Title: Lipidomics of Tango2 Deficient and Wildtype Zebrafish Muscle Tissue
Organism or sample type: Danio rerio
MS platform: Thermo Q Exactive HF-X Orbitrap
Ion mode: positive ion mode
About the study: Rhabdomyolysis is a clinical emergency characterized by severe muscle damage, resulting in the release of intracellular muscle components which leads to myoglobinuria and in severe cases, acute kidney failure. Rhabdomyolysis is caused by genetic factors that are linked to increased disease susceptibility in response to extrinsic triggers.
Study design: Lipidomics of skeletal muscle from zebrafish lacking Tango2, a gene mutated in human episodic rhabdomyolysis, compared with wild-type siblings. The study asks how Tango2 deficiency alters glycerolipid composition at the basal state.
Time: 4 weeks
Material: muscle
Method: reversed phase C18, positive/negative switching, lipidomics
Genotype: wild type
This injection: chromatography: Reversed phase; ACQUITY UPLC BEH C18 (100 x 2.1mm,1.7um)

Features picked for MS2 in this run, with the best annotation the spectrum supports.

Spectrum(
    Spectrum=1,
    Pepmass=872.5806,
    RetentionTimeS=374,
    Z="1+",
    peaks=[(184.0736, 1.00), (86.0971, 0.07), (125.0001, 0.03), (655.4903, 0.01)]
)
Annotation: Composition C48H84NNaO9P+; not identified further. Class: Glycerophospholipids. Another ion of the same compound would help confirm this.
Annotated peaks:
m/z 86.0971 C5H12N+

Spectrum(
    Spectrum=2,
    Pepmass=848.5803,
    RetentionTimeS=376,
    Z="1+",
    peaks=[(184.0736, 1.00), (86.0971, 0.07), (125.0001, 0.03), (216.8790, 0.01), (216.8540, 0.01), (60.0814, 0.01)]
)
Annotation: Likely formula C48H82NO9P ([M+H]+, ion C48H83NO9P+). Class: Glycerophospholipids.
Annotated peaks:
m/z 184.0736 C5H15NO4P+
m/z 86.0971 C5H12N+

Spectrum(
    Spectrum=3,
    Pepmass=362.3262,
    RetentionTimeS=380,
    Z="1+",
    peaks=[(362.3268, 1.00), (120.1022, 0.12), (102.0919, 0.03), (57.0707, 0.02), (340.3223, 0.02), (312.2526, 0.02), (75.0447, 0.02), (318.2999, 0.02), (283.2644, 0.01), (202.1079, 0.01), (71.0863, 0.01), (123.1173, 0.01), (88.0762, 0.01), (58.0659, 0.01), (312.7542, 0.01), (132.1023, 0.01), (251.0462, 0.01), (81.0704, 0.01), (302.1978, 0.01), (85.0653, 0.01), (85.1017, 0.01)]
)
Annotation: Likely formula C20H44NO4 ([M]+, ion C20H44NO4+).
Candidates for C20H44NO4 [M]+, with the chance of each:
CCCCCCCCCCCCOCC(O)C[N+](C)(CCO)CCO 0.36
other 0.64
Annotated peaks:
m/z 362.3268 C20H44NO4+ (precursor)
m/z 283.2644 C18H35O2+ (C2H9NO2 lost)
m/z 132.1023 C6H14NO2+
m/z 123.1173 C9H15+
m/z 120.1022 C5H14NO2+
m/z 102.0919 C5H12NO+
m/z 88.0762 C4H10NO+
m/z 85.1017 C6H13+
m/z 85.0653 C5H9O+
m/z 81.0704 C6H9+
m/z 75.0447 C3H7O2+
m/z 71.0863 C5H11+
m/z 58.0659 C3H8N+
m/z 57.0707 C4H9+

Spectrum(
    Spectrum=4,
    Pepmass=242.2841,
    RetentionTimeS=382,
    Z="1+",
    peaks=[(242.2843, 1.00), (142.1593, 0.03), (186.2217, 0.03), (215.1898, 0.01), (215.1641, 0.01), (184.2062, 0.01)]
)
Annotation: Tetrabutylammonium, CCCC[N+](CCCC)(CCCC)CCCC or a close isomer (C16H36N, [M]+). Class: Organonitrogen compounds.
Candidates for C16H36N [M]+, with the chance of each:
Tetrabutylammonium, CCCC[N+](CCCC)(CCCC)CCCC 0.42
other 0.58
Annotated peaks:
m/z 242.2843 C16H36N+ (precursor)
m/z 186.2217 C12H28N+ (C4H8 lost)
m/z 184.2062 C12H26N+ (C4H10 lost)
m/z 142.1593 C9H20N+

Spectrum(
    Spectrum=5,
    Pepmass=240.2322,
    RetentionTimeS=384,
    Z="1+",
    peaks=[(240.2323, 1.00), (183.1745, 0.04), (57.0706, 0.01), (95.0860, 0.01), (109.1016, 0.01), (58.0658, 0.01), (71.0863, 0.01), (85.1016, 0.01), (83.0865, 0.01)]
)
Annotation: Composition C15H30NO+; not identified further.
Annotated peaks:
m/z 240.2323 C15H30NO+ (precursor)
m/z 183.1745 C12H23O+ (C3H7N lost)
m/z 109.1016 C8H13+
m/z 95.0860 C7H11+
m/z 85.1016 C6H13+
m/z 83.0865 C6H11+
m/z 71.0863 C5H11+
m/z 58.0658 C3H8N+
m/z 57.0706 C4H9+

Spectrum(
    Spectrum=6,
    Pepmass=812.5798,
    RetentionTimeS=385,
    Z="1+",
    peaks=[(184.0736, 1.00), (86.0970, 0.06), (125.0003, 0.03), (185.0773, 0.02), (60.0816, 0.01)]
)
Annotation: Tentative composition C45H83NO9P+.
Annotated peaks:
m/z 184.0736 C5H15NO4P+
m/z 86.0970 C5H12N+

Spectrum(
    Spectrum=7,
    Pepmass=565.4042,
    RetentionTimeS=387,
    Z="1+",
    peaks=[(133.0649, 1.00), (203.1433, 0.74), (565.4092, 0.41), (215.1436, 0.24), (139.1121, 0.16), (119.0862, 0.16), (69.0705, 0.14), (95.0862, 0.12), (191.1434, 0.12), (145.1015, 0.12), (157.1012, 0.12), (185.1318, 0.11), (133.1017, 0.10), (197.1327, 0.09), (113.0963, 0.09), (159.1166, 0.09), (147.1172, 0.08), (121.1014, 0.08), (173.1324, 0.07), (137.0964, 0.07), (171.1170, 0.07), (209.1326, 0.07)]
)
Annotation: Canthaxanthin (Euglenanone), C40H52O2, [M+H]+, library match (level 2). SMILES C1CC(=O)C(C)=C(C=CC(C)=CC=CC(C)=CC=CC=C(C)C=CC=C(C)C=CC2=C(C)C(=O)CCC2(C)C)C1(C)C. Compound class: Lipids and lipid-like molecules / Prenol lipids.
Annotated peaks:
m/z 565.4092 C40H53O2+ (precursor)
m/z 215.1436 C15H19O+
m/z 209.1326 C16H17+
m/z 203.1433 C14H19O+
m/z 197.1327 C15H17+
m/z 191.1434 C13H19O+
m/z 173.1324 C13H17+
m/z 171.1170 C13H15+
m/z 159.1166 C12H15+
m/z 157.1012 C12H13+
m/z 147.1172 C11H15+
m/z 145.1015 C11H13+
m/z 139.1121 C9H15O+
m/z 137.0964 C9H13O+
m/z 133.1017 C10H13+
m/z 133.0649 C9H9O+
m/z 121.1014 C9H13+
m/z 119.0862 C9H11+
m/z 113.0963 C7H13O+
m/z 95.0862 C7H11+
m/z 69.0705 C5H9+

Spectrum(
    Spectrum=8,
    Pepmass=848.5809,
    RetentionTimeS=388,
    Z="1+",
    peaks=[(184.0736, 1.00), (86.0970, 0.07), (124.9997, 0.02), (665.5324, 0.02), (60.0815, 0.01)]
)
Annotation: Likely formula C48H82NO9P ([M+H]+, ion C48H83NO9P+). Class: Glycerophospholipids.
Annotated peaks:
m/z 184.0736 C5H15NO4P+
m/z 86.0970 C5H12N+

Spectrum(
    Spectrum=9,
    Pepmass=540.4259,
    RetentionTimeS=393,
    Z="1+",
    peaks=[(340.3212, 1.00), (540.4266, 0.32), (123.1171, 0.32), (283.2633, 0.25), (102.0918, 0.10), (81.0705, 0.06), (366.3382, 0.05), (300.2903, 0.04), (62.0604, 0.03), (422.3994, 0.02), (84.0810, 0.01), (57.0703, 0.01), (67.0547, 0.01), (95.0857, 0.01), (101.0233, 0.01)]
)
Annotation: Composition C31H58NO6+; not identified further. Class: Fatty Acyls.
Annotated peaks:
m/z 540.4266 C31H58NO6+ (precursor)
m/z 366.3382 C23H44NO2+
m/z 340.3212 C21H42NO2+
m/z 283.2633 C18H35O2+
m/z 123.1171 C9H15+
m/z 102.0918 C5H12NO+
m/z 81.0705 C6H9+

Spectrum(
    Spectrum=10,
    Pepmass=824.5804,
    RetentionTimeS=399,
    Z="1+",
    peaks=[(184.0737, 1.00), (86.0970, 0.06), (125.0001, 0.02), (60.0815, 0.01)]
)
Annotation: Lipid PC 38:5;O (C46H82NO9P, [M+H]+); chains and positions are not fixed.
Annotated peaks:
m/z 184.0737 C5H15NO4P+
m/z 86.0970 C5H12N+

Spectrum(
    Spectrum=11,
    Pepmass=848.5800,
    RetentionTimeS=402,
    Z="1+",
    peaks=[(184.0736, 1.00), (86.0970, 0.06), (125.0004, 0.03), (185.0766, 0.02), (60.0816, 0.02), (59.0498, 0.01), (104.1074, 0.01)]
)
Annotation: Likely formula C48H82NO9P ([M+H]+, ion C48H83NO9P+). Class: Glycerophospholipids.
Annotated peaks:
m/z 184.0736 C5H15NO4P+
m/z 86.0970 C5H12N+

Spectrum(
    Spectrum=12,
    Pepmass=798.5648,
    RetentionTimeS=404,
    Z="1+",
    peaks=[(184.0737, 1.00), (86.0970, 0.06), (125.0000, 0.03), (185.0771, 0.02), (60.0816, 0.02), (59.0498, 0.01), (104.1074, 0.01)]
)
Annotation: Lipid PC 36:4;O (C44H80NO9P, [M+H]+); chains and positions are not fixed.
Annotated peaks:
m/z 184.0737 C5H15NO4P+
m/z 86.0970 C5H12N+

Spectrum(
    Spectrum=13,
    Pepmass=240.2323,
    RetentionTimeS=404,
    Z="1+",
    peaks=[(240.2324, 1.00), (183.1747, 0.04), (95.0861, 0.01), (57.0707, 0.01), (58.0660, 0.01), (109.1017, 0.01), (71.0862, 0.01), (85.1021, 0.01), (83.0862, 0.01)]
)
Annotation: Composition C15H30NO+; not identified further.
Annotated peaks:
m/z 240.2324 C15H30NO+ (precursor)
m/z 183.1747 C12H23O+ (C3H7N lost)
m/z 109.1017 C8H13+
m/z 95.0861 C7H11+
m/z 85.1021 C6H13+
m/z 83.0862 C6H11+
m/z 71.0862 C5H11+
m/z 58.0660 C3H8N+
m/z 57.0707 C4H9+

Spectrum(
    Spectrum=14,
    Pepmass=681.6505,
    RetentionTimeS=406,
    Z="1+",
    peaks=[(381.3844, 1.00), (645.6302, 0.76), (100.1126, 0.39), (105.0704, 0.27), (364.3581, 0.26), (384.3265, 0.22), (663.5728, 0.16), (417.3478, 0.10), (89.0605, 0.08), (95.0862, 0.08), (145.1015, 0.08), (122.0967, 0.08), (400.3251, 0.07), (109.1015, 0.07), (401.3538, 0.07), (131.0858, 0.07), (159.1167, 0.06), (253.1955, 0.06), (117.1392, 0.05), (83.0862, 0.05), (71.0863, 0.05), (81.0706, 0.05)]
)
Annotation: Likely formula C42H84N2O4 ([M+H]+, ion C42H85N2O4+). Class: Fatty Acyls.
Candidates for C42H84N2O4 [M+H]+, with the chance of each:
CCCCCCC(O)CCCCCCCCCCC(=O)NCCCCCCNC(=O)CCCCCCCCCCC(O)CCCCCC 0.30
other 0.70
Annotated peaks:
m/z 645.6302 C42H81N2O2+ (2 H2O lost)
m/z 381.3844 C24H49N2O+
m/z 364.3581 C24H46NO+
m/z 253.1955 C19H25+
m/z 159.1167 C12H15+
m/z 145.1015 C11H13+
m/z 131.0858 C10H11+
m/z 122.0967 C8H12N+
m/z 117.1392 C6H17N2+
m/z 109.1015 C8H13+
m/z 105.0704 C8H9+
m/z 100.1126 C6H14N+
m/z 95.0862 C7H11+
m/z 83.0862 C6H11+
m/z 81.0706 C6H9+
m/z 71.0863 C5H11+

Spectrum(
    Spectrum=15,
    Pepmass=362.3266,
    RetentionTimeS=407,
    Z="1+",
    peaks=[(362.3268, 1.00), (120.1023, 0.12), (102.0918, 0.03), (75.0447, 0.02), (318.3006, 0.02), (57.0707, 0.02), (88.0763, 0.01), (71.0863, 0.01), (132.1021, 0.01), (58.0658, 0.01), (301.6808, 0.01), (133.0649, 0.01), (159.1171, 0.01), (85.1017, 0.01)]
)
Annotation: Composition C20H44NO4+; not identified further. Class: Organonitrogen compounds.
Annotated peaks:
m/z 362.3268 C20H44NO4+ (precursor)
m/z 318.3006 C18H40NO3+ (C2H4O lost)
m/z 159.1171 C12H15+
m/z 132.1021 C6H14NO2+
m/z 120.1023 C5H14NO2+
m/z 102.0918 C5H12NO+
m/z 88.0763 C4H10NO+
m/z 85.1017 C6H13+
m/z 75.0447 C3H7O2+
m/z 71.0863 C5H11+
m/z 58.0658 C3H8N+
m/z 57.0707 C4H9+

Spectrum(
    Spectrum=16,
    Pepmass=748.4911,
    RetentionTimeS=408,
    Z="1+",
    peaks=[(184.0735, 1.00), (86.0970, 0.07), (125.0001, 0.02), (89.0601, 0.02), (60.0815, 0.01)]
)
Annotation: [M+H]+ of PC 34:7, C42H70NO8P (rule-based lipid annotation). Sum composition; the individual chains are not resolved.
Annotated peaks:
m/z 184.0735 C5H15NO4P+
m/z 86.0970 C5H12N+

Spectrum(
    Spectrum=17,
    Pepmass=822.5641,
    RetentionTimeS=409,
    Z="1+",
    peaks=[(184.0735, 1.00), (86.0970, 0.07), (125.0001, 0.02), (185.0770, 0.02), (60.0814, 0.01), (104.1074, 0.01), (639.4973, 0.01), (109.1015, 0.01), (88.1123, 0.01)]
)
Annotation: Likely formula C46H80NO9P ([M+H]+, ion C46H81NO9P+). Class: Glycerophospholipids.
Annotated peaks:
m/z 184.0735 C5H15NO4P+
m/z 86.0970 C5H12N+

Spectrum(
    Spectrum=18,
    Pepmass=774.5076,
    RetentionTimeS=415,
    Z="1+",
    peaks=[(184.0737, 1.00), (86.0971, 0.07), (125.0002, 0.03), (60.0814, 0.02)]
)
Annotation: Likely formula C44H72NO8P ([M+H]+, ion C44H73NO8P+). Class: Glycerophospholipids.
Annotated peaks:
m/z 184.0737 C5H15NO4P+
m/z 86.0971 C5H12N+

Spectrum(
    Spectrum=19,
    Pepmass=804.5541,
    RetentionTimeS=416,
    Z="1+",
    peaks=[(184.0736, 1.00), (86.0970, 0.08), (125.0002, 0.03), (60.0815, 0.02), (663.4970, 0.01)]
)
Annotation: Fragments are those of a phosphatidylcholine. Mass fits PC 38:7, C46H78NO8P, as [M+H]+. Sum composition; the individual chains are not resolved.
Annotated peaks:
m/z 184.0736 C5H15NO4P+
m/z 86.0970 C5H12N+

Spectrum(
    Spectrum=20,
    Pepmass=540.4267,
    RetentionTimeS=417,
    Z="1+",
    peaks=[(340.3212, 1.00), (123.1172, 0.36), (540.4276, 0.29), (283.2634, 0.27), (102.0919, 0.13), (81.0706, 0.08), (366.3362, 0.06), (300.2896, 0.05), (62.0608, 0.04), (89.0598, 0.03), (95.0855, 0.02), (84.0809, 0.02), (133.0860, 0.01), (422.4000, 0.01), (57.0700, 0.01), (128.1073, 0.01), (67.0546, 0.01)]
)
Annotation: Composition C31H58NO6+; not identified further. Class: Fatty Acyls.
Annotated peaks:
m/z 540.4276 C31H58NO6+ (precursor)
m/z 340.3212 C21H42NO2+
m/z 283.2634 C18H35O2+
m/z 123.1172 C9H15+
m/z 102.0919 C5H12NO+
m/z 81.0706 C6H9+
m/z 62.0608 C2H8NO+

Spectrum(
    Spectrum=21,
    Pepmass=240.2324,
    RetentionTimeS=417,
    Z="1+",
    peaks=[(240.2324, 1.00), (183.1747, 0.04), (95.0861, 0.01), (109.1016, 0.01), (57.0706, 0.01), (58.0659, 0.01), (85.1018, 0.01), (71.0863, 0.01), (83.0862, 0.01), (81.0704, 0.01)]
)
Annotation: Composition C15H30NO+; not identified further.
Annotated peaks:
m/z 240.2324 C15H30NO+ (precursor)
m/z 183.1747 C12H23O+ (C3H7N lost)
m/z 109.1016 C8H13+
m/z 95.0861 C7H11+
m/z 85.1018 C6H13+
m/z 83.0862 C6H11+
m/z 81.0704 C6H9+
m/z 71.0863 C5H11+
m/z 58.0659 C3H8N+
m/z 57.0706 C4H9+

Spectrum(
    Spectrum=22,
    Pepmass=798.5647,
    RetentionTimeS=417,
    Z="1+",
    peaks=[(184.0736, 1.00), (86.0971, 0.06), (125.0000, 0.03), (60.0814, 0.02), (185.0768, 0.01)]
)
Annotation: Lipid PC 36:4;O (C44H80NO9P, [M+H]+); chains and positions are not fixed.
Annotated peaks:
m/z 184.0736 C5H15NO4P+
m/z 86.0971 C5H12N+

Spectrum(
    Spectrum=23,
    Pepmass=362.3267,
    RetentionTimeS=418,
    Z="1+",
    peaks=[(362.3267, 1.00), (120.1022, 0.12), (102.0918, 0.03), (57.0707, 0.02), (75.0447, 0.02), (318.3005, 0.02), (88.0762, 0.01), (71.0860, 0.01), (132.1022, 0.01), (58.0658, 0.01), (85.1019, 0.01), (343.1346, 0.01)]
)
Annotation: Composition C20H44NO4+; not identified further. Class: Organonitrogen compounds.
Annotated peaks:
m/z 362.3267 C20H44NO4+ (precursor)
m/z 318.3005 C18H40NO3+ (C2H4O lost)
m/z 132.1022 C6H14NO2+
m/z 120.1022 C5H14NO2+
m/z 102.0918 C5H12NO+
m/z 88.0762 C4H10NO+
m/z 85.1019 C6H13+
m/z 75.0447 C3H7O2+
m/z 71.0860 C5H11+
m/z 58.0658 C3H8N+
m/z 57.0707 C4H9+

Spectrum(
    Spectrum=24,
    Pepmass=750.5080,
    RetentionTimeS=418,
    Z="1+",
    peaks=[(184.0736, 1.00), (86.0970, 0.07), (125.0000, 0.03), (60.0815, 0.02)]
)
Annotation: Likely formula C42H72NO8P ([M+H]+, ion C42H73NO8P+). Class: Glycerophospholipids.
Annotated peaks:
m/z 184.0736 C5H15NO4P+
m/z 86.0970 C5H12N+

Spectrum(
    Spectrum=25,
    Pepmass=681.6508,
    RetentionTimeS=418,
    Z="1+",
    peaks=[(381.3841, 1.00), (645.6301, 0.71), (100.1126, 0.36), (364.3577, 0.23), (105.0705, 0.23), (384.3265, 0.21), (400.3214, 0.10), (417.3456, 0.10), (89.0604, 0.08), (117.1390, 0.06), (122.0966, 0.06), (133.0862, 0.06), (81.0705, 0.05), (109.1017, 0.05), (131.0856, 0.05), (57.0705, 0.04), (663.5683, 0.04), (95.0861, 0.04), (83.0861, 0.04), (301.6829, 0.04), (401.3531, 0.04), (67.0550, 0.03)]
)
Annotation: Likely formula C42H84N2O4 ([M+H]+, ion C42H85N2O4+). Class: Fatty Acyls.
Candidates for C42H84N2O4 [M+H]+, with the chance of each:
CCCCCCC(O)CCCCCCCCCCC(=O)NCCCCCCNC(=O)CCCCCCCCCCC(O)CCCCCC 0.30
other 0.70
Annotated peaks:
m/z 645.6301 C42H81N2O2+ (2 H2O lost)
m/z 381.3841 C24H49N2O+
m/z 364.3577 C24H46NO+
m/z 131.0856 C10H11+
m/z 122.0966 C8H12N+
m/z 117.1390 C6H17N2+
m/z 109.1017 C8H13+
m/z 105.0705 C8H9+
m/z 100.1126 C6H14N+
m/z 95.0861 C7H11+
m/z 83.0861 C6H11+
m/z 81.0705 C6H9+
m/z 57.0705 C4H9+
